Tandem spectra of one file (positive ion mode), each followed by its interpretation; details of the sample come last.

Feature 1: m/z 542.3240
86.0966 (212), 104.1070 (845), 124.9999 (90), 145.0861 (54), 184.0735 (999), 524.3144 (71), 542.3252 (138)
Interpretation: [M+H]+ of LPC 20:5, C28H48NO7P (rule-based lipid annotation). RT = 9.9 min.
Peak assignments: 86.0966 C5H12N+; 104.1070 C5H14NO+; 124.9999 C2H6O4P+; 145.0861 C7H13O3+; 184.0735 C5H15NO4P+; 524.3144 C28H47NO6P+ loss of H2O; 542.3252 precursor

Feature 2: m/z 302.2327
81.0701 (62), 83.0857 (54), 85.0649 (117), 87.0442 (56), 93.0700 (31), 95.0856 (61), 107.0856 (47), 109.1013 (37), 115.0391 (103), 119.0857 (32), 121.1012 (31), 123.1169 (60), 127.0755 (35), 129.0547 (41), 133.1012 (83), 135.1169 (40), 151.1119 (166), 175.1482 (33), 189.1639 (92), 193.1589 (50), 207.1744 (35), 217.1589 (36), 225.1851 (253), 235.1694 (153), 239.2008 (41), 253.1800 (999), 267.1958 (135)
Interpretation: Ion formula C16H32NO4+; adduct and structure open. RT = 9.9 min.
Peak assignments: 81.0701 C6H9+; 83.0857 C6H11+; 85.0649 C5H9O+; 87.0442 C4H7O2+; 95.0856 C7H11+; 107.0856 C8H11+; 115.0391 C5H7O3+; 123.1169 C9H15+; 129.0547 C6H9O3+; 133.1012 C10H13+; 135.1169 C10H15+; 151.1119 C10H15O+; 189.1639 C14H21+; 193.1589 C13H21O+; 225.1851 C14H25O2+ loss of C2H7NO2; 235.1694 C15H23O2+ loss of CH9NO2; 239.2008 C15H27O2+ loss of CH5NO2; 253.1800 C15H25O3+ loss of CH7NO; 267.1958 C16H27O3+ loss of H2O + NH3

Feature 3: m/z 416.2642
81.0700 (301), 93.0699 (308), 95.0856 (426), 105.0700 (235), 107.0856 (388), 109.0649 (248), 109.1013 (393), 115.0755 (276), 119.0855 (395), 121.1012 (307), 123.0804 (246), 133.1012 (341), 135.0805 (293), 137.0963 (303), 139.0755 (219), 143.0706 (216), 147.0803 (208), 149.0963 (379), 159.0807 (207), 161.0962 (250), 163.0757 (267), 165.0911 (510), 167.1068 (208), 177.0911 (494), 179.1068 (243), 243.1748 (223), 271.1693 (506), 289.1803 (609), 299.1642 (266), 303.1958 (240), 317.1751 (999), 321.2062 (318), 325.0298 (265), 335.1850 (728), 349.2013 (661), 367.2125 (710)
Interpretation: Ion C21H38NO7+, likely [M+NH4]+ of C21H34O7; structure open. RT = 9.9 min.
Peak assignments: 81.0700 C6H9+; 93.0699 C7H9+; 95.0856 C7H11+; 105.0700 C8H9+; 107.0856 C8H11+; 109.0649 C7H9O+; 109.1013 C8H13+; 115.0755 C6H11O2+; 119.0855 C9H11+; 121.1012 C9H13+; 123.0804 C8H11O+; 133.1012 C10H13+; 135.0805 C9H11O+; 137.0963 C9H13O+; 139.0755 C8H11O2+; 143.0706 C7H11O3+; 147.0803 C10H11O+; 149.0963 C10H13O+; 159.0807 C11H11O+; 161.0962 C11H13O+; 163.0757 C10H11O2+; 165.0911 C10H13O2+; 167.1068 C10H15O2+; 177.0911 C11H13O2+; 179.1068 C11H15O2+; 271.1693 C18H23O2+; 289.1803 C18H25O3+; 299.1642 C19H23O3+; 303.1958 C19H27O3+; 317.1751 C19H25O4+ loss of C2H13NO3; 321.2062 C19H29O4+ loss of C2H9NO3; 335.1850 C19H27O5+ loss of C2H11NO2; 349.2013 C20H29O5+ loss of CH9NO2; 367.2125 C20H31O6+ loss of CH7NO

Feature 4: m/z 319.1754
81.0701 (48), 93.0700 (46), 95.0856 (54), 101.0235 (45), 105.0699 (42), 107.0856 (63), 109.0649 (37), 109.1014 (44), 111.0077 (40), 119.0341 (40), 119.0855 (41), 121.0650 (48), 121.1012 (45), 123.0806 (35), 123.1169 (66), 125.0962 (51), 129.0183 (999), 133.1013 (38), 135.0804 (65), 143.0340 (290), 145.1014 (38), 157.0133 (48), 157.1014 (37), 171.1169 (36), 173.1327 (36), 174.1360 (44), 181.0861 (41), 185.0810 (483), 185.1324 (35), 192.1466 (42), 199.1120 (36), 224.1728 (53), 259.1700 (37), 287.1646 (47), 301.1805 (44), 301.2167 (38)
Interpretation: Ion C15H27O7+, likely [M+H]+ of C15H26O7; structure open. Class: Carboxylic acids and derivatives. RT = 9.9 min.
Candidates for C15H26O7 [M+H]+, with the chance of each: CCCCOC(=O)CC(O)(CC(=O)OCCCC)C(=O)OC (in silico) (12%); CCCCOC(=O)CC(O)(CC(=O)OC)C(=O)OCCCC (in silico) (7%); CCCCOC(CC(=O)OC)(CC(=O)OCCC)C(=O)OC (3%); something else (78%)
Peak assignments: 81.0701 C6H9+; 93.0700 C7H9+; 95.0856 C7H11+; 101.0235 C4H5O3+; 105.0699 C8H9+; 107.0856 C8H11+; 109.1014 C8H13+; 111.0077 C5H3O3+; 119.0855 C9H11+; 121.0650 C8H9O+; 121.1012 C9H13+; 123.1169 C9H15+; 125.0962 C8H13O+; 129.0183 C5H5O4+; 135.0804 C9H11O+; 143.0340 C6H7O4+; 157.0133 C6H5O5+; 185.0810 C9H13O4+

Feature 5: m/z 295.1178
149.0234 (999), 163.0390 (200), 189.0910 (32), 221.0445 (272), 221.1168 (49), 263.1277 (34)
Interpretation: Ion C15H19O6+, likely [M+H]+ of C15H18O6; structure open. Class: Benzene and substituted derivatives. RT = 9.9 min.
Peak assignments: 149.0234 C8H5O3+; 163.0390 C9H7O3+; 221.0445 C11H9O5+ loss of C4H10O; 221.1168 C13H17O3+ loss of C2H2O3

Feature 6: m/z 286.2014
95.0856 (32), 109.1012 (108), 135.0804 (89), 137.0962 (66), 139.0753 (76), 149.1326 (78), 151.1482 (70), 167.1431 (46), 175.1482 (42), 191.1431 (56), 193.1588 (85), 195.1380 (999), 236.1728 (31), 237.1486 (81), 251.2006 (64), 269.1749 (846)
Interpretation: Ion formula C15H28NO4+; adduct and structure open. RT = 9.9 min.
Peak assignments: 109.1012 C8H13+; 135.0804 C9H11O+; 137.0962 C9H13O+; 139.0753 C8H11O2+; 149.1326 C11H17+; 151.1482 C11H19+; 167.1431 C11H19O+; 175.1482 C13H19+; 191.1431 C13H19O+ loss of C2H9NO3; 193.1588 C13H21O+ loss of C2H7NO3; 195.1380 C12H19O2+ loss of C3H9NO2; 237.1486 C14H21O3+ loss of CH7NO; 269.1749 C15H25O4+ loss of NH3

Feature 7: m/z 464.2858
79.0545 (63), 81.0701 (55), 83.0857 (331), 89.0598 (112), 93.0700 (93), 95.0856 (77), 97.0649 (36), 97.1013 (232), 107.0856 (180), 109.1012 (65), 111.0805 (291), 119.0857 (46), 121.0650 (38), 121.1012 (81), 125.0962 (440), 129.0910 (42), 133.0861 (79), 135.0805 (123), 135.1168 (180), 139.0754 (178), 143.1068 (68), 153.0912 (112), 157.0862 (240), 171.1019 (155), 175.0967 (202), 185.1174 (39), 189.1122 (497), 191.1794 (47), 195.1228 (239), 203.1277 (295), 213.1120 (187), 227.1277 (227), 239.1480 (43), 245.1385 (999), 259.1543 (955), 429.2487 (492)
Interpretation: Ion C22H42NO9+, likely [M+NH4]+ of C22H38O9; structure open. RT = 9.9 min.
Candidates for C22H38O9 [M+NH4]+, with the chance of each: COC(=O)CCCCCCCC(=O)OCC(O)COC(=O)CCCCCCCC(=O)O (in silico) (5%); COC(=O)CCCCCCCC(=O)OC(CO)COC(=O)CCCCCCCC(=O)O (in silico) (4%); COC(=O)CCCCCCCC(=O)OCC(CO)OC(=O)CCCCCCCC(=O)O (in silico) (4%); something else (87%)
Peak assignments: 79.0545 C6H7+; 81.0701 C6H9+; 83.0857 C6H11+; 89.0598 C4H9O2+; 93.0700 C7H9+; 95.0856 C7H11+; 97.1013 C7H13+; 107.0856 C8H11+; 109.1012 C8H13+; 111.0805 C7H11O+; 119.0857 C9H11+; 121.1012 C9H13+; 125.0962 C8H13O+; 129.0910 C7H13O2+; 133.0861 C6H13O3+; 135.0805 C9H11O+; 135.1168 C10H15+; 139.0754 C8H11O2+; 143.1068 C8H15O2+; 153.0912 C9H13O2+; 157.0862 C8H13O3+; 171.1019 C9H15O3+; 175.0967 C8H15O4+; 189.1122 C9H17O4+; 191.1794 C14H23+; 195.1228 C8H19O5+; 203.1277 C10H19O4+; 213.1120 C11H17O4+; 227.1277 C12H19O4+; 245.1385 C12H21O5+; 259.1543 C13H23O5+; 429.2487 C22H37O8+ loss of H2O + NH3

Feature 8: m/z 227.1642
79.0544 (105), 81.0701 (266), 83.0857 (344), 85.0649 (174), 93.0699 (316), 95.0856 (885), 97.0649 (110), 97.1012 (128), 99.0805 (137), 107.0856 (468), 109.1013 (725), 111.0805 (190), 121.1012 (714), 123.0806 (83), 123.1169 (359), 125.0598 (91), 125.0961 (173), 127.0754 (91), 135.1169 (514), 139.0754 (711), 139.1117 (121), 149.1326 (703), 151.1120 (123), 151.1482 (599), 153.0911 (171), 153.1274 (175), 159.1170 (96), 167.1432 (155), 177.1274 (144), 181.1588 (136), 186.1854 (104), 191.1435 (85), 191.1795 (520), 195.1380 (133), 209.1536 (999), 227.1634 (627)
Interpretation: Ion C13H23O3+, likely [M+H]+ of C13H22O3; structure open. RT = 9.8 min.
Peak assignments: 79.0544 C6H7+; 81.0701 C6H9+; 83.0857 C6H11+; 85.0649 C5H9O+; 93.0699 C7H9+; 95.0856 C7H11+; 97.0649 C6H9O+; 97.1012 C7H13+; 99.0805 C6H11O+; 107.0856 C8H11+; 109.1013 C8H13+; 111.0805 C7H11O+; 121.1012 C9H13+; 123.0806 C8H11O+; 123.1169 C9H15+; 125.0598 C7H9O2+; 125.0961 C8H13O+; 127.0754 C7H11O2+; 135.1169 C10H15+ loss of C3H8O3; 139.0754 C8H11O2+ loss of C5H12O; 139.1117 C9H15O+ loss of C4H8O2; 149.1326 C11H17+ loss of C2H6O3; 151.1120 C10H15O+ loss of C3H8O2; 151.1482 C11H19+ loss of C2H4O3; 153.0911 C9H13O2+ loss of C4H10O; 153.1274 C10H17O+ loss of C3H6O2; 159.1170 C12H15+ loss of CH8O3; 167.1432 C11H19O+ loss of C2H4O2; 177.1274 C12H17O+ loss of CH6O2; 181.1588 C12H21O+ loss of CH2O2; 191.1435 C13H19O+ loss of 2 H2O; 195.1380 C12H19O2+ loss of CH4O; 209.1536 C13H21O2+ loss of H2O; 227.1634 precursor

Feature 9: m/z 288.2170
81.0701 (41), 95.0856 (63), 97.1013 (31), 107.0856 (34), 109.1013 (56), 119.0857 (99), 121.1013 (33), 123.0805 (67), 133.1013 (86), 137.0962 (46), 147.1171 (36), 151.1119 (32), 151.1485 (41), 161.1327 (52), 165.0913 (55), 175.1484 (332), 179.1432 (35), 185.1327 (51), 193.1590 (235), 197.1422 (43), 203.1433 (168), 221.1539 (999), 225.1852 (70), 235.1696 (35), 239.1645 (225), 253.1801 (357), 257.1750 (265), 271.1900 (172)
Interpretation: Ion formula C15H30NO4+; adduct and structure open. RT = 9.9 min.
Peak assignments: 81.0701 C6H9+; 95.0856 C7H11+; 109.1013 C8H13+; 119.0857 C9H11+; 123.0805 C8H11O+; 133.1013 C10H13+; 137.0962 C9H13O+; 151.1485 C11H19+; 161.1327 C12H17+; 175.1484 C13H19+; 185.1327 C14H17+; 193.1590 C13H21O+ loss of C2H9NO3; 203.1433 C14H19O+ loss of CH11NO3; 221.1539 C14H21O2+ loss of CH9NO2; 225.1852 C14H25O2+ loss of CH5NO2; 239.1645 C14H23O3+ loss of CH7NO; 253.1801 C15H25O3+ loss of H2O + NH3; 257.1750 C14H25O4+ loss of CH5N; 271.1900 C15H27O4+ loss of NH3

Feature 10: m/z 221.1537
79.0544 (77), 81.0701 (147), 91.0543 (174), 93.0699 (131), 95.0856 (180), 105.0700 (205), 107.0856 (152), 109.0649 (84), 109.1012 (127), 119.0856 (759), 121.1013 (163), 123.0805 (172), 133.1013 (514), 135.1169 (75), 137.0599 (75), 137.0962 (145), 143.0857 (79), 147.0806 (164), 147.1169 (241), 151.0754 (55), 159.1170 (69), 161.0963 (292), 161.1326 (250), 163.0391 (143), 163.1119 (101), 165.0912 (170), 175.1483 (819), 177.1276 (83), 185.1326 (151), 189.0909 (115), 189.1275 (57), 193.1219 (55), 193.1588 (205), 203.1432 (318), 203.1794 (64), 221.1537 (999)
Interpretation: Ion formula C14H21O2+; adduct and structure open. Possibly an in-source product of scan 9. RT = 9.9 min.
Peak assignments: 79.0544 C6H7+; 81.0701 C6H9+; 91.0543 C7H7+; 93.0699 C7H9+; 95.0856 C7H11+; 105.0700 C8H9+; 107.0856 C8H11+; 109.0649 C7H9O+; 109.1012 C8H13+; 119.0856 C9H11+; 121.1013 C9H13+; 123.0805 C8H11O+ loss of C6H10O; 133.1013 C10H13+ loss of C4H8O2; 135.1169 C10H15+ loss of C4H6O2; 137.0599 C8H9O2+ loss of C6H12; 137.0962 C9H13O+ loss of C5H8O; 143.0857 C11H11+ loss of C3H10O2; 147.0806 C10H11O+ loss of C4H10O; 147.1169 C11H15+ loss of C3H6O2; 151.0754 C9H11O2+ loss of C5H10; 159.1170 C12H15+ loss of C2H6O2; 161.0963 C11H13O+ loss of C3H8O; 161.1326 C12H17+ loss of C2H4O2; 163.1119 C11H15O+ loss of C3H6O; 165.0912 C10H13O2+ loss of C4H8; 175.1483 C13H19+ loss of CH2O2; 177.1276 C12H17O+ loss of C2H4O; 185.1326 C14H17+ loss of 2 H2O; 189.1275 C13H17O+ loss of CH4O; 193.1219 C12H17O2+ loss of C2H4; 193.1588 C13H21O+ loss of CO; 203.1432 C14H19O+ loss of H2O; 221.1537 precursor

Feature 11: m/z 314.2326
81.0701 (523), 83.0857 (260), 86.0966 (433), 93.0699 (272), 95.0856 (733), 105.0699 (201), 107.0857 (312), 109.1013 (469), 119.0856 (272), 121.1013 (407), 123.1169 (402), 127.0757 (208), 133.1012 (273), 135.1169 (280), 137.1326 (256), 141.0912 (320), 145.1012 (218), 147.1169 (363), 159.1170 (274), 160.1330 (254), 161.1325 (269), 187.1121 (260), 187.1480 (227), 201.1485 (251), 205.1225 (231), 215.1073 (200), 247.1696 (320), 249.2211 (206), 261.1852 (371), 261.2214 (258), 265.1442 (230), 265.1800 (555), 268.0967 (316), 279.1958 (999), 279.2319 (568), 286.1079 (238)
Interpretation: Ion formula C17H32NO4+; adduct and structure open. RT = 9.9 min.
Peak assignments: 81.0701 C6H9+; 83.0857 C6H11+; 93.0699 C7H9+; 95.0856 C7H11+; 105.0699 C8H9+; 107.0857 C8H11+; 109.1013 C8H13+; 119.0856 C9H11+; 121.1013 C9H13+; 123.1169 C9H15+; 127.0757 C7H11O2+; 133.1012 C10H13+; 135.1169 C10H15+; 137.1326 C10H17+; 141.0912 C8H13O2+; 145.1012 C11H13+; 147.1169 C11H15+; 159.1170 C12H15+; 160.1330 C8H18NO2+; 161.1325 C12H17+; 187.1480 C14H19+; 201.1485 C11H21O3+; 247.1696 C16H23O2+ loss of CH9NO2; 261.1852 C17H25O2+ loss of 2 H2O + NH3; 265.1800 C16H25O3+ loss of CH7NO; 279.1958 C17H27O3+ loss of H2O + NH3

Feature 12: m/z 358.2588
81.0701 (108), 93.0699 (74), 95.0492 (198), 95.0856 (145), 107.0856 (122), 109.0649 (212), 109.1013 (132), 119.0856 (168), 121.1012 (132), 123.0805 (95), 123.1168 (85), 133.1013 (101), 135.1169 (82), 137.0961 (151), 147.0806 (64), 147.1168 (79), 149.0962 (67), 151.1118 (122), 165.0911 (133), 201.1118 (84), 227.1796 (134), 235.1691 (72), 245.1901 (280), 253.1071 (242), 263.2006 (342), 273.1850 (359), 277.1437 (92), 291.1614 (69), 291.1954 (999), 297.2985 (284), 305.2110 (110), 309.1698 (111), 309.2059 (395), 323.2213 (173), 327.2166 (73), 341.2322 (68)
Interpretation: Ion C19H36NO5+, likely [M+NH4]+ of C19H32O5; structure open. RT = 9.9 min.
Peak assignments: 81.0701 C6H9+; 93.0699 C7H9+; 95.0492 C6H7O+; 95.0856 C7H11+; 107.0856 C8H11+; 109.0649 C7H9O+; 109.1013 C8H13+; 119.0856 C9H11+; 121.1012 C9H13+; 123.0805 C8H11O+; 123.1168 C9H15+; 133.1013 C10H13+; 135.1169 C10H15+; 137.0961 C9H13O+; 147.0806 C10H11O+; 147.1168 C11H15+; 149.0962 C10H13O+; 151.1118 C10H15O+; 165.0911 C10H13O2+; 201.1118 C10H17O4+; 227.1796 C17H23+; 245.1901 C17H25O+; 263.2006 C17H27O2+ loss of C2H9NO3; 273.1850 C18H25O2+ loss of CH11NO3; 291.1954 C18H27O3+ loss of CH9NO2; 305.2110 C19H29O3+ loss of 2 H2O + NH3; 309.2059 C18H29O4+ loss of CH7NO; 323.2213 C19H31O4+ loss of H2O + NH3; 327.2166 C18H31O5+ loss of CH5N; 341.2322 C19H33O5+ loss of NH3

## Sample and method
Mass spectrometer: Q Exactive
Study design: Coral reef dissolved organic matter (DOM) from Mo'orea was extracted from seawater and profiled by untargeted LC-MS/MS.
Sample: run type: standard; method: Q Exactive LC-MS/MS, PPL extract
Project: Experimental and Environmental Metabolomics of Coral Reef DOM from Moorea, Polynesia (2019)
